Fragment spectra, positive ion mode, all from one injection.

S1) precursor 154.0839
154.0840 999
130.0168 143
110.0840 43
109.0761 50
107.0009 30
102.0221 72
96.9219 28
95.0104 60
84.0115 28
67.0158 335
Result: Likely formula C6H13NO2 ([M+Na]+, ion C6H13NNaO2+). Estimated probability 0.90. Retention time: 15 s.
Peaks: 67.0158 C2H4NaO+ loss of C4H9NO | 95.0104 C3H4NaO2+ loss of C3H9N | 154.0840 precursor

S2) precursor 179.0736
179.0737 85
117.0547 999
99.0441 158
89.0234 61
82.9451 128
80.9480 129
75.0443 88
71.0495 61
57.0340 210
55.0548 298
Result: [M+H]+ of C7H14O3S; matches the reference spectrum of C[S+](C)CCC(O)CC(=O)[O-]. Compound class: Hydroxy acids and derivatives. Retention time: 16 s.
Peaks: 55.0548 C4H7+ loss of C3H8O3S | 57.0340 C3H5O+ loss of C4H10O2S | 71.0495 C4H7O+ loss of C3H8O2S | 75.0443 C3H7O2+ loss of C4H8OS | 89.0234 C3H5O3+ loss of C4H10S | 99.0441 C5H7O2+ loss of C2H8OS | 117.0547 C5H9O3+ loss of C2H6S | 179.0737 precursor

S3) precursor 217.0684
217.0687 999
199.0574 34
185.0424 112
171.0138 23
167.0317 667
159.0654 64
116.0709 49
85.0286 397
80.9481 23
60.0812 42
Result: Likely formula C7H14O6 ([M+Na]+, ion C7H14NaO6+). Estimated probability 0.92. Retention time: 20 s.
Peaks: 85.0286 C4H5O2+ loss of C3H9NaO4 | 159.0654 C7H11O4+ loss of H3NaO2 | 185.0424 C6H10NaO5+ loss of CH4O | 199.0574 C7H12NaO5+ loss of H2O | 217.0687 precursor

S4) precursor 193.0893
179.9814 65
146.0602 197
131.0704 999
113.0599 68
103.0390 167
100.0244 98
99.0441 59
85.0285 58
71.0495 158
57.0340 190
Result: Likely formula C8H17O3S ([M]+, ion C8H17O3S+). Estimated probability 0.84. Retention time: 22 s.
Peaks: 57.0340 C3H5O+ loss of C5H12O2S | 71.0495 C4H7O+ loss of C4H10O2S | 85.0285 C4H5O2+ loss of C4H12OS | 99.0441 C5H7O2+ loss of C3H10OS | 103.0390 C4H7O3+ loss of C4H10S | 113.0599 C6H9O2+ loss of C2H8OS | 131.0704 C6H11O3+ loss of C2H6S
Ranked candidates for C8H17O3S [M]+: COC(=O)CC(O)CC[S+](C)C (in silico): 0.19 | none of these: 0.81

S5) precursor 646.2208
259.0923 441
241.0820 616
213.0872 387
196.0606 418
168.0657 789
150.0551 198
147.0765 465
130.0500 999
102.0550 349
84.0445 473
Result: Likely formula C25H35N5O15 ([M+H]+, ion C25H36N5O15+). Class: Carboxylic acids and derivatives. Estimated probability 0.95. Retention time: 24 s.
Peaks: 84.0445 C4H6NO+ | 102.0550 C4H8NO2+ | 130.0500 C5H8NO3+ | 147.0765 C5H11N2O3+ | 150.0551 C8H8NO2+ | 168.0657 C8H10NO3+ | 196.0606 C9H10NO4+ | 213.0872 C9H13N2O4+ | 241.0820 C10H13N2O5+ | 259.0923 C10H15N2O6+

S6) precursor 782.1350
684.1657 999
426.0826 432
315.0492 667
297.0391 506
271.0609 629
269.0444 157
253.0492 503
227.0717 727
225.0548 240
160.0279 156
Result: Unknown. Retention time: 25 s.

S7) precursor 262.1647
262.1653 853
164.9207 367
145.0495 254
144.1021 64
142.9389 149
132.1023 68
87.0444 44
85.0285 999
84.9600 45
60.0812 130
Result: CAR 5:0;O, C12H23NO5, [M+H]+; acylcarnitine by its class-specific fragments. The places of the oxygens and of any double bond are not determined. Retention time: 27 s.
Peaks: 60.0812 C3H10N+ | 85.0285 C4H5O2+ loss of C8H19NO3 | 87.0444 C4H7O2+ loss of C8H17NO3 | 132.1023 C6H14NO2+ loss of C6H10O3 | 144.1021 C7H14NO2+ loss of C5H10O3 | 145.0495 C6H9O4+ loss of C6H15NO | 262.1653 precursor

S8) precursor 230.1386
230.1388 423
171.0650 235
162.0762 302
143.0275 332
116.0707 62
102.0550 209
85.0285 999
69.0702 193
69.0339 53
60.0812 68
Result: [M+H]+ of CAR 4:1, C11H19NO4 (rule-based lipid annotation). Double-bond position and branching are not determined. Retention time: 30 s.
Peaks: 60.0812 C3H10N+ loss of C8H10O4 | 69.0339 C4H5O+ loss of C7H15NO3 | 69.0702 C5H9+ loss of C6H11NO4 | 85.0285 C4H5O2+ loss of C7H15NO2 | 102.0550 C4H8NO2+ loss of C7H12O2 | 116.0707 C5H10NO2+ loss of C6H10O2 | 162.0762 C6H12NO4+ loss of C5H8 | 171.0650 C8H11O4+ loss of C3H9N | 230.1388 precursor

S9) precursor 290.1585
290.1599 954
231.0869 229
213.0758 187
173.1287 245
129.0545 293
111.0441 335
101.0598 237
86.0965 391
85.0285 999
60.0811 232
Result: Fragments are those of a acylcarnitine. Mass fits CAR 6:1;O2, C13H23NO6, as [M+H]+. The places of the oxygens and of any double bond are not determined. Retention time: 34 s.
Peaks: 60.0811 C3H10N+ | 85.0285 C4H5O2+ | 86.0965 C5H12N+ | 101.0598 C5H9O2+ loss of C8H15NO4 | 111.0441 C6H7O2+ loss of C7H17NO4 | 129.0545 C6H9O3+ loss of C7H15NO3 | 213.0758 C10H13O5+ loss of C3H11NO | 231.0869 C10H15O6+ loss of C3H9N | 290.1599 precursor

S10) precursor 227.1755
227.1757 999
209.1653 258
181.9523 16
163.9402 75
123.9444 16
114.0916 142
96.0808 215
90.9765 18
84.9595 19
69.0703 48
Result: Composition C12H23N2O2+; not identified further. Estimated probability 0.99. Retention time: 49 s.
Peaks: 69.0703 C5H9+ loss of C7H14N2O2 | 96.0808 C6H10N+ loss of C6H13NO2 | 114.0916 C6H12NO+ loss of C6H11NO | 209.1653 C12H21N2O+ loss of H2O | 227.1757 precursor

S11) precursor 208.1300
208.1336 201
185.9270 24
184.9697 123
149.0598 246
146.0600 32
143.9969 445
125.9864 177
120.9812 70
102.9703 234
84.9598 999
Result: No annotation. Retention time: 61 s.

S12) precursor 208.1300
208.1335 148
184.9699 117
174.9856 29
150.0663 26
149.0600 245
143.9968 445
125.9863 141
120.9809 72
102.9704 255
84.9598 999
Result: No confident match or formula. Retention time: 78 s.

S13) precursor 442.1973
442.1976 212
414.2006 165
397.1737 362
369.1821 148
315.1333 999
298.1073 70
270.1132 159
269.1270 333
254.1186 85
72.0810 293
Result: Likely formula C23H27N3O6 ([M+H]+, ion C23H28N3O6+). Class: Carboxylic acids and derivatives. Estimated probability 0.97. Retention time: 90 s.
Peaks: 72.0810 C4H10N+ | 254.1186 C16H16NO2+ loss of C7H12N2O4 | 269.1270 C13H19NO5+• | 270.1132 C16H16NO3+ loss of C7H12N2O3 | 298.1073 C17H16NO4+ loss of C6H12N2O2 | 315.1333 C17H19N2O4+ loss of C6H9NO2 | 369.1821 C21H25N2O4+ loss of C2H3NO2 | 442.1976 precursor
Ranked candidates for C23H27N3O6 [M+H]+: CC(C)C1NC(=O)C(N)Cc2ccc(O)c(c2)Oc2ccc(cc2)CC(C(=O)O)NC1=O (in silico): 0.17 | CCCC1NC(=O)C(N)Cc2ccc(O)c(c2)Oc2ccc(cc2)CC(C(=O)O)NC1=O (in silico): 0.03 | none of these: 0.80

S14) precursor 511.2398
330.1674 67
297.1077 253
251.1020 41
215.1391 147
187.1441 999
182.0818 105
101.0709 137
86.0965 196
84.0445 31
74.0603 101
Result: Likely formula C23H34N4O9 ([M+H]+, ion C23H35N4O9+). Class: Polypeptides. Estimated probability 1.00. Retention time: 102 s.
Peaks: 74.0603 C3H8NO+ | 86.0965 C5H12N+ | 101.0709 C4H9N2O+ | 182.0818 C9H12NO3+ | 187.1441 C9H19N2O2+ | 215.1391 C10H19N2O3+ | 251.1020 C12H15N2O4+ | 297.1077 C13H17N2O6+

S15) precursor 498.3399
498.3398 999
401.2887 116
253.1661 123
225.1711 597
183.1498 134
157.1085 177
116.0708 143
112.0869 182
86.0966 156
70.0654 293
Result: Likely formula C23H43N7O5 ([M+H]+, ion C23H44N7O5+). Class: Polypeptides. Estimated probability 0.98. Retention time: 107 s.
Peaks: 70.0654 C4H8N+ | 86.0966 C5H12N+ | 112.0869 C5H10N3+ | 116.0708 C5H10NO2+ | 157.1085 C6H13N4O+ | 183.1498 C10H19N2O+ | 225.1711 C11H21N4O+ | 253.1661 C12H21N4O2+ | 498.3398 precursor

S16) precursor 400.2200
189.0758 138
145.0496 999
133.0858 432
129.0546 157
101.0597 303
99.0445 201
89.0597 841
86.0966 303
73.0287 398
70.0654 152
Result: Composition C16H34NO10+; not identified further. Estimated probability 0.98. Retention time: 115 s.
Peaks: 73.0287 C3H5O2+ | 89.0597 C4H9O2+ | 99.0445 C5H7O2+ | 101.0597 C5H9O2+ | 129.0546 C6H9O3+ | 133.0858 C6H13O3+ | 145.0496 C6H9O4+ | 189.0758 C8H13O5+

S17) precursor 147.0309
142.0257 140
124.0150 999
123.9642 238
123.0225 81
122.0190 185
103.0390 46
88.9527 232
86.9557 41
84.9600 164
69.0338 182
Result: No annotation. Retention time: 119 s.

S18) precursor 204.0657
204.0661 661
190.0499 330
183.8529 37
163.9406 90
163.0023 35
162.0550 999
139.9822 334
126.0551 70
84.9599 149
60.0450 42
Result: Likely formula C11H9NO3 ([M+H]+, ion C11H10NO3+). Estimated probability 0.96. Retention time: 119 s.
Peaks: 162.0550 C9H8NO2+ loss of C2H2O | 190.0499 C10H8NO3+ loss of CH2 | 204.0661 precursor
Ranked candidates for C11H9NO3 [M+H]+: methyl 4-oxo-1H-quinoline-2-carboxylate, COC(=O)c1cc(=O)c2ccccc2[nH]1: 0.21 | none of these: 0.79

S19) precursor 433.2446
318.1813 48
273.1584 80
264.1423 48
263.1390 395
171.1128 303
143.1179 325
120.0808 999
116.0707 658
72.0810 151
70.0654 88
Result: Likely formula C22H32N4O5 ([M+H]+, ion C22H33N4O5+). Class: Polypeptides. Estimated probability 0.99. Retention time: 124 s.
Peaks: 70.0654 C4H8N+ | 72.0810 C4H10N+ | 116.0707 C5H10NO2+ | 120.0808 C8H10N+ | 143.1179 C7H15N2O+ | 171.1128 C8H15N2O2+ | 263.1390 C14H19N2O3+ loss of C8H14N2O2 | 318.1813 C17H24N3O3+ loss of C5H9NO2
Ranked candidates for C22H32N4O5 [M+H]+: CC(N)C(=O)NC(C(=O)NC(Cc1ccccc1)C(=O)N1CCCC1C(=O)O)C(C)C (in silico): 0.14 | none of these: 0.86

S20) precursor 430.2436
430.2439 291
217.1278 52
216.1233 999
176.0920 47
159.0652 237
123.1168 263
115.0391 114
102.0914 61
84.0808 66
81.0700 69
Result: Composition C21H36NO8+; not identified further. Class: Carboxylic acids and derivatives. Estimated probability 0.99. Retention time: 134 s.
Peaks: 81.0700 C6H9+ | 84.0808 C5H10N+ | 102.0914 C5H12NO+ | 115.0391 C5H7O3+ | 123.1168 C9H15+ | 159.0652 C7H11O4+ | 176.0920 C7H14NO4+ | 216.1233 C10H18NO4+ | 430.2439 precursor

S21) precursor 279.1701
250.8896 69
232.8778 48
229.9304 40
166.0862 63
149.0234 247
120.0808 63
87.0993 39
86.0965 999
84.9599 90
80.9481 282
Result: Likely formula C15H22N2O3 ([M+H]+, ion C15H23N2O3+). Class: Carboxylic acids and derivatives. Estimated probability 0.98. Retention time: 137 s.
Peaks: 86.0965 C5H12N+ loss of C10H11NO3 | 120.0808 C8H10N+ loss of C7H13NO3 | 149.0234 C8H5O3+ loss of C7H18N2 | 166.0862 C9H12NO2+ loss of C6H11NO
Ranked candidates for C15H22N2O3 [M+H]+: H-Leu-Phe-OH, CC(C)CC(N)C(=O)NC(Cc1ccccc1)C(=O)O: 0.21 | H-Ile-Phe, CCC(C)C(N)C(=O)NC(Cc1ccccc1)C(=O)O: 0.12 | none of these: 0.67

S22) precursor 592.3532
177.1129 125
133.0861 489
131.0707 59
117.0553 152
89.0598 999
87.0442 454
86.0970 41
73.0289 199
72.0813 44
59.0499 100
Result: Likely formula C25H50O14 ([M+NH4]+, ion C25H54NO14+). Class: Carboxylic acids and derivatives. Estimated probability 0.94. Retention time: 139 s.
Peaks: 59.0499 C3H7O+ | 73.0289 C3H5O2+ | 87.0442 C4H7O2+ | 89.0598 C4H9O2+ | 117.0553 C5H9O3+ | 131.0707 C6H11O3+ | 133.0861 C6H13O3+ | 177.1129 C8H17O4+
Ranked candidates for C25H50O14 [M+NH4]+: O=COCCOCCOCCOCCOCCOCCOCCOCCOCCOCCOCCOCCO (in silico): 0.19 | COC(=O)COCCOCCOCCOCCOCCOCCOCCOCCOCCOCCOCCO: 0.05 | O=C(O)CCOCCOCCOCCOCCOCCOCCOCCOCCOCCOCCOCCO: 0.04 | none of these: 0.72

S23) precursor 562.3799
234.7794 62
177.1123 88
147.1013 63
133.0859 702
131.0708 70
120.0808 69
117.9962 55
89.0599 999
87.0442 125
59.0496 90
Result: Likely formula C25H52O12 ([M+NH4]+, ion C25H56NO12+). Class: Organooxygen compounds. Estimated probability 0.97. Retention time: 147 s.
Peaks: 59.0496 C3H7O+ | 87.0442 C4H7O2+ | 89.0599 C4H9O2+ | 131.0708 C6H11O3+ | 133.0859 C6H13O3+ | 147.1013 C7H15O3+ | 177.1123 C8H17O4+
Ranked candidates for C25H52O12 [M+NH4]+: CC(C)OCCOCCOCCOCCOCCOCCOCCOCCOCCOCCOCCO: 0.06 | CCOCCOCCOCCOCCOCCOCCOCCOCCOCCOCCOCCOC: 0.05 | CC(COCCOCCOCCOCCOCCO)OCC(C)OCC(C)OCCOCCOCCO (in silico): 0.04 | none of these: 0.85

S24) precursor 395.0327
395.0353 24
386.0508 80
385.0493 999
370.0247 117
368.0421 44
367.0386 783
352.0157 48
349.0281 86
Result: Not annotated. Retention time: 157 s.

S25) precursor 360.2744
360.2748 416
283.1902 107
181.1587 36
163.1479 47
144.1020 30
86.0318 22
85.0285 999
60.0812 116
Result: Level 3: CAR 12:0;O | C19H37NO5 | [M+H]+. Retention time: 162 s.
Peaks: 60.0812 C3H10N+ | 85.0285 C4H5O2+ | 163.1479 C12H19+ loss of C7H19NO5 | 283.1902 C16H27O4+ loss of C3H11NO | 360.2748 precursor

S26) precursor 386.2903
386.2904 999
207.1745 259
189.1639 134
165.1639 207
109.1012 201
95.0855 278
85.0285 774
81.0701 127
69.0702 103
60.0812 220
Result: CAR 14:1;O, C21H39NO5, [M+H]+; acylcarnitine by its class-specific fragments. Only the carbons, unsaturation and extra oxygens of the chain are known. Retention time: 171 s.
Peaks: 60.0812 C3H10N+ | 69.0702 C5H9+ | 81.0701 C6H9+ | 85.0285 C4H5O2+ | 95.0855 C7H11+ | 109.1012 C8H13+ | 165.1639 C12H21+ | 189.1639 C14H21+ loss of C7H19NO5 | 207.1745 C14H23O+ loss of C7H17NO4 | 386.2904 precursor

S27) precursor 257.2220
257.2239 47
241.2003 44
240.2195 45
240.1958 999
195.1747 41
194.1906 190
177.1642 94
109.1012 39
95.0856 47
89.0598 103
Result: Ion formula probably C14H29N2O2+. Estimated probability 0.90. Retention time: 173 s.
Peaks: 95.0856 C7H11+ loss of C7H18N2O2 | 177.1642 C13H21+ loss of CH8N2O2 | 194.1906 C13H24N+ loss of CH5NO2 | 195.1747 C13H23O+ loss of CH6N2O | 240.1958 C14H26NO2+ loss of NH3 | 257.2239 precursor

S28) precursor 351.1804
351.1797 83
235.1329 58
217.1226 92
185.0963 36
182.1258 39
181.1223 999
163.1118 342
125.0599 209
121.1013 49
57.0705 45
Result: Ion formula probably C19H27O6+. Estimated probability 0.82. Retention time: 175 s.
Peaks: 57.0705 C4H9+ | 121.1013 C9H13+ | 125.0599 C7H9O2+ | 163.1118 C11H15O+ loss of C8H12O5 | 181.1223 C11H17O2+ loss of C8H10O4 | 217.1226 C14H17O2+ loss of C5H10O4 | 235.1329 C14H19O3+ loss of C5H8O3 | 351.1797 precursor
Ranked candidates for C19H26O6 [M+H]+: CC(=CC=C(O)C(=O)O)C(=O)CCC1C(=O)CCC2(C)C(O)CCC12: 0.24 | none of these: 0.76

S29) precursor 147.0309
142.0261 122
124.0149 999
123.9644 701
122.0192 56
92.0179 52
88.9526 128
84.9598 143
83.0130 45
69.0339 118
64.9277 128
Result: Unknown. Retention time: 188 s.

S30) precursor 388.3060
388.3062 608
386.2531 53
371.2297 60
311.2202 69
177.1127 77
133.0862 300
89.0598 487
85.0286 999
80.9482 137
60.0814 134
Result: Fragments are those of a acylcarnitine. Mass fits CAR 14:0;O, C21H41NO5, as [M+H]+. Retention time: 193 s.
Peaks: 60.0814 C3H10N+ | 85.0286 C4H5O2+ | 388.3062 precursor

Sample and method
Source given for the study: environmental samples
Mass spectrometer: Q Exactive
Preparation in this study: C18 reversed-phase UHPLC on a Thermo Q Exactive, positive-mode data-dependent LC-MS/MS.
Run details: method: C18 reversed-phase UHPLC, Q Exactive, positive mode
Study: EMP 500 Metabolomics
